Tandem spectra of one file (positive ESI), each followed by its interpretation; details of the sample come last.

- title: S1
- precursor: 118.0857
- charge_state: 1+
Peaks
[51.9384,174]
[55.9324,417]
[56.0477,235] "C3H6N+ (loss of C2H6O2)"
[57.0584,194]
[58.0643,999] "C3H8N+ (loss of C2H4O2)"
[61.9267,45]
[64.9766,100]
Result: Composition C5H12NO2+; not identified further. Class: Carboxylic acids and derivatives. Elutes at 0.2 min.

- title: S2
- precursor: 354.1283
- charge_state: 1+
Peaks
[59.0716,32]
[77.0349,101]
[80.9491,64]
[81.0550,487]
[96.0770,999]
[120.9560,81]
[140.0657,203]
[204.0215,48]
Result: Not annotated. Elutes at 0.4 min.

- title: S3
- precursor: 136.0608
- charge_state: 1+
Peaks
[51.0099,685]
[53.0133,566] "C2HN2+ (loss of C3H5N3)"
[55.0295,102] "C2H3N2+ (loss of C3H3N3)"
[55.9336,115]
[65.0124,999] "C3HN2+ (loss of C2H5N3)"
[77.0012,221]
[92.0188,266]
Result: Composition C5H6N5+; not identified further. Elutes at 0.4 min.

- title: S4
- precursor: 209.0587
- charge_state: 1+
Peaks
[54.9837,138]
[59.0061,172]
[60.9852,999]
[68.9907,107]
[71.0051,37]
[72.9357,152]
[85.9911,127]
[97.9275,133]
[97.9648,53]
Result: Unassigned. Elutes at 0.5 min.

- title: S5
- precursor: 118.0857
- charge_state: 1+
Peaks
[51.0219,42] "C4H3+ (loss of CH9NO2)"
[52.0296,124]
[55.9330,367]
[56.0504,221] "C3H6N+ (loss of C2H6O2)"
[58.0640,999] "C3H8N+ (loss of C2H4O2)"
Result: Composition C5H12NO2+; not identified further. Elutes at 0.7 min.

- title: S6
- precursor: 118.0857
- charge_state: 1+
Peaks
[50.0142,999]
[53.0100,220]
[58.0664,743] "C3H8N+ (loss of C2H4O2)"
[65.0384,378] "C5H5+ (loss of 2 H2O + NH3)"
Result: Composition C5H12NO2+; not identified further. Elutes at 0.8 min.

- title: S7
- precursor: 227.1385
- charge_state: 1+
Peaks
[53.9373,70]
[55.0554,122] "C4H7+"
[56.0122,73] "C2H2NO+"
[58.0649,495] "C3H8N+"
[58.9549,56]
[60.9834,84]
[68.0491,999] "C4H6N+"
[69.0493,50]
[80.0491,69] "C5H6N+"
[86.0606,114] "C4H8NO+"
[87.9986,76]
[97.0382,67] "C4H5N2O+"
Result: Ion C11H19N2O3+, likely [M+H]+ of C11H18N2O3; structure open. Class: Carboxylic acids and derivatives. Elutes at 1.0 min.
Chance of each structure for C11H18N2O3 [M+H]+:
- cyclo(L-Leu-L-4-Hyp), CC(C)CC1NC(=O)C2CC(O)CN2C1=O: 0.08
- CC(C)CC1NC(=O)C2C(O)CCN2C1=O: 0.04
- other: 0.88

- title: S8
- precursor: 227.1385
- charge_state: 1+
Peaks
[51.9379,60]
[53.0379,74] "C4H5+"
[58.0645,769] "C3H8N+"
[68.0495,999] "C4H6N+"
[69.0667,89]
[70.0641,91] "C4H8N+"
[84.0294,57]
[84.0833,76]
[85.9786,86]
[86.0571,118]
[104.0461,131]
Result: Ion C11H19N2O3+, likely [M+H]+ of C11H18N2O3; structure open. Class: Carboxylic acids and derivatives. Elutes at 1.0 min.
Chance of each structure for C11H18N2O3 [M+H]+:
- cyclo(L-Leu-L-4-Hyp), CC(C)CC1NC(=O)C2CC(O)CN2C1=O: 0.08
- CC(C)CC1NC(=O)C2C(O)CCN2C1=O: 0.04
- other: 0.88

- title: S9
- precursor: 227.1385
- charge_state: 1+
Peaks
[51.0240,81] "C4H3+"
[53.0369,96] "C4H5+"
[55.0527,105] "C4H7+"
[56.0501,239] "C3H6N+"
[57.0205,93]
[57.0540,166]
[58.0281,59] "C2H4NO+"
[58.0646,449] "C3H8N+"
[59.0355,106]
[67.0385,31]
[68.0488,999] "C4H6N+"
[69.0505,123]
[80.0524,89]
[86.0595,202] "C4H8NO+"
[102.0489,91]
[109.0417,41]
Result: Ion C11H19N2O3+, likely [M+H]+ of C11H18N2O3; structure open. Elutes at 1.0 min.
Chance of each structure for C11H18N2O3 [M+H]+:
- CC(C)CC1NC(=O)C2C(O)CCN2C1=O: 0.10
- cyclo(L-Leu-L-4-Hyp), CC(C)CC1NC(=O)C2CC(O)CN2C1=O: 0.09
- CCC(C)C1NC(=O)C2C(O)CCN2C1=O: 0.06
- CCC(C)C1NC(=O)C2CC(O)CN2C1=O: 0.04
- other: 0.71

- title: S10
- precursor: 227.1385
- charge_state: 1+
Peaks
[56.0498,96] "C3H6N+"
[58.0649,153] "C3H8N+"
[68.0483,999] "C4H6N+"
[69.0528,188]
[72.0409,101]
[73.0452,106]
[80.0489,159] "C5H6N+"
[82.0621,110]
[86.0576,79]
[112.0349,73]
Result: Ion C11H19N2O3+, likely [M+H]+ of C11H18N2O3; structure open. Elutes at 1.1 min.
Chance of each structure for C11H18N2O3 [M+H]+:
- CC(C)CC1NC(=O)C2C(O)CCN2C1=O: 0.10
- cyclo(L-Leu-L-4-Hyp), CC(C)CC1NC(=O)C2CC(O)CN2C1=O: 0.09
- CCC(C)C1NC(=O)C2C(O)CCN2C1=O: 0.06
- CCC(C)C1NC(=O)C2CC(O)CN2C1=O: 0.04
- other: 0.71

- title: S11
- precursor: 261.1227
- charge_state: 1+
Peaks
[51.0241,36]
[54.0334,36]
[56.0494,39]
[58.0641,66] "C3H8N+"
[65.0398,99] "C5H5+"
[67.9807,49]
[68.0489,999] "C4H6N+"
[69.0517,98]
[77.0371,439] "C6H5+"
[78.0426,87]
[86.0608,180] "C4H8NO+"
[87.0633,74]
[91.0528,161] "C7H7+"
[93.0666,44] "C2H9N2O2+"
[102.0470,42]
[103.0527,249] "C8H7+"
[104.0614,37]
[198.0519,32]
Result: Ion C14H17N2O3+, likely [M+H]+ of C14H16N2O3; structure open. Class: Carboxylic acids and derivatives. Elutes at 1.1 min.
Chance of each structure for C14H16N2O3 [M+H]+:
- cyclo(Phe-4-Hyp), O=C1C(Cc2ccccc2)N=C(O)C2CC(O)CN12: 0.34
- cyclo(-L-Phe-D-6-Hyp), O=C1C(Cc2ccccc2)N=C(O)C2(O)CCCN12: 0.07
- CC12CCC(=O)N1C(Cc1ccccc1)C(=O)N2O: 0.06
- O=C1NC(Cc2ccccc2)C(=O)N2CCC(O)C12: 0.05
- other: 0.48

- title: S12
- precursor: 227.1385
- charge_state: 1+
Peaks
[51.0217,231] "C4H3+"
[54.0337,50] "C3H4N+"
[55.0145,154]
[56.0476,69] "C3H6N+"
[58.0641,452] "C3H8N+"
[68.0495,999] "C4H6N+"
[83.0560,89]
[85.0495,164]
[86.0575,185]
Result: Ion C11H19N2O3+, likely [M+H]+ of C11H18N2O3; structure open. Class: Carboxylic acids and derivatives. Elutes at 1.1 min.
Chance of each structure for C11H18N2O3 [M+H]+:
- cyclo(L-Leu-L-4-Hyp), CC(C)CC1NC(=O)C2CC(O)CN2C1=O: 0.08
- CC(C)CC1NC(=O)C2C(O)CCN2C1=O: 0.04
- other: 0.88

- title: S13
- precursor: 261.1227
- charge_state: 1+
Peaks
[51.0252,65]
[56.9637,55]
[57.0543,63]
[58.0656,305] "C3H8N+"
[65.0379,51] "C5H5+"
[68.0486,999] "C4H6N+"
[69.0554,130]
[70.0625,70]
[77.0380,368] "C6H5+"
[86.0603,352] "C4H8NO+"
[91.0533,439] "C7H7+"
[96.0576,57]
[97.0365,32]
[103.0526,309] "C8H7+"
[112.0372,38]
Result: Ion C14H17N2O3+, likely [M+H]+ of C14H16N2O3; structure open. Class: Carboxylic acids and derivatives. Elutes at 1.1 min.
Chance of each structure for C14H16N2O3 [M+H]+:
- cyclo(Phe-4-Hyp), O=C1C(Cc2ccccc2)N=C(O)C2CC(O)CN12: 0.34
- cyclo(-L-Phe-D-6-Hyp), O=C1C(Cc2ccccc2)N=C(O)C2(O)CCCN12: 0.07
- CC12CCC(=O)N1C(Cc1ccccc1)C(=O)N2O: 0.06
- O=C1NC(Cc2ccccc2)C(=O)N2CCC(O)C12: 0.05
- other: 0.48

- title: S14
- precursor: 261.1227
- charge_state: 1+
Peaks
[51.0213,126] "C4H3+"
[58.0644,232] "C3H8N+"
[59.0692,54]
[65.0380,95] "C5H5+"
[66.0309,40]
[68.0483,999] "C4H6N+"
[69.0538,131]
[70.0636,92] "C4H8N+"
[77.0361,282]
[78.0300,50]
[80.0441,69]
[84.0420,155]
[86.0593,323] "C4H8NO+"
[87.0613,109]
[91.0533,431] "C7H7+"
[103.0545,280] "C8H7+"
[117.0598,95]
[249.7252,53]
Result: Ion C14H17N2O3+, likely [M+H]+ of C14H16N2O3; structure open. Class: Carboxylic acids and derivatives. Elutes at 1.1 min.
Chance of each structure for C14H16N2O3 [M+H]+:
- cyclo(Phe-4-Hyp), O=C1C(Cc2ccccc2)N=C(O)C2CC(O)CN12: 0.33
- cyclo(-L-Phe-D-6-Hyp), O=C1C(Cc2ccccc2)N=C(O)C2(O)CCCN12: 0.07
- CC12CCC(=O)N1C(Cc1ccccc1)C(=O)N2O: 0.06
- O=C1NC(Cc2ccccc2)C(=O)N2CCC(O)C12: 0.05
- other: 0.49

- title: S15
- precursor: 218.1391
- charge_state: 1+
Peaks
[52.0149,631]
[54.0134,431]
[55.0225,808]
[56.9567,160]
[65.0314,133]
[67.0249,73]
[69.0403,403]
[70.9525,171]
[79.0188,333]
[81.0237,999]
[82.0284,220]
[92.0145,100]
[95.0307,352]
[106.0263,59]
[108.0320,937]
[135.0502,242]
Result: No confident match or formula. Elutes at 1.2 min.

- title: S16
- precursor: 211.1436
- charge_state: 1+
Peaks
[53.0370,82] "C4H5+"
[55.0159,119]
[57.0512,39]
[70.0639,999] "C4H8N+"
[71.0666,145]
[98.0606,49] "C5H8NO+"
[106.0512,34]
[171.1051,86]
Result: Ion C11H19N2O2+, likely [M+H]+ of C11H18N2O2; structure open. Class: Carboxylic acids and derivatives. Elutes at 1.3 min.
Chance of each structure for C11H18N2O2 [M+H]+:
- Cyclo(proline-leucine), CC(C)CC1NC(=O)C2CCCN2C1=O: 0.49
- other: 0.51

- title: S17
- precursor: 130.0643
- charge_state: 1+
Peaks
[50.0148,127]
[51.0225,999] "C4H3+ (loss of C5H5N)"
[52.0252,165]
[61.0044,53]
[62.0150,76]
[63.0218,96] "C5H3+ (loss of C4H5N)"
[65.0353,43]
[74.0146,128]
[77.0377,73] "C6H5+ (loss of C3H3N)"
[89.0369,34]
Result: Tentative: Quinoline (C9H7N, [M+H]+), c12ccccc1nccc2, or a close isomer. Belongs to Organoheterocyclic compounds > Quinolines and derivatives. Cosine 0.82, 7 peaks. Elutes at 1.3 min.

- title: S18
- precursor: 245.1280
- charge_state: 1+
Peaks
[51.0225,62] "C4H3+"
[68.0491,115] "C4H6N+"
[70.0657,999] "C4H8N+"
[71.0678,110]
[72.9361,57]
[77.0374,136] "C6H5+"
[83.0556,86]
[91.0550,275] "C7H7+"
[93.0694,79] "C7H9+"
[103.0522,97] "C8H7+"
Result: Composition C14H17N2O2+; not identified further. Elutes at 1.3 min.

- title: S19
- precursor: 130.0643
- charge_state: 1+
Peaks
[50.0145,329]
[51.0234,999] "C4H3+ (loss of C5H5N)"
[63.0214,41] "C5H3+ (loss of C4H5N)"
[64.0283,70]
[74.0151,226]
[77.0379,210] "C6H5+ phenyl"
[86.0101,48]
[102.0422,33]
Result: Putatively Quinoline (C9H7N, [M+H]+): c1ccnc2ccccc12. Compound class: Organoheterocyclic compounds > Quinolines and derivatives. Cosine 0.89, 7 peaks. Elutes at 1.3 min.

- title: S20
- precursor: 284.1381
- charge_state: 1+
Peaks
[51.0222,67] "C4H3+"
[70.0635,96] "C4H8N+"
[71.0656,32]
[77.0382,999] "C6H5+"
[78.0427,43]
[91.0518,36]
[102.0458,96]
[103.0528,518] "C8H7+"
[115.0523,106] "C9H7+"
[117.0220,53]
[117.0540,79]
[128.0498,53] "C9H6N+"
[130.0633,601] "C9H8N+"
[131.0700,95]
[142.0664,37]
Result: C16H17N3O2, [M+H]+: cyclo(L-Trp-L-Pro) or an isomer (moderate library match). C12CCCN1C(=O)C(Cc1c[nH]c3ccccc13)NC2=O. Belongs to Organic acids and derivatives > Carboxylic acids and derivatives. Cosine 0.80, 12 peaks. Elutes at 1.4 min.

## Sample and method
Species: Antarctic bacteria
Instrument: Agilent QTOF
Medium: CGA
Treatment: lipopolysaccharide (LPS)
Title: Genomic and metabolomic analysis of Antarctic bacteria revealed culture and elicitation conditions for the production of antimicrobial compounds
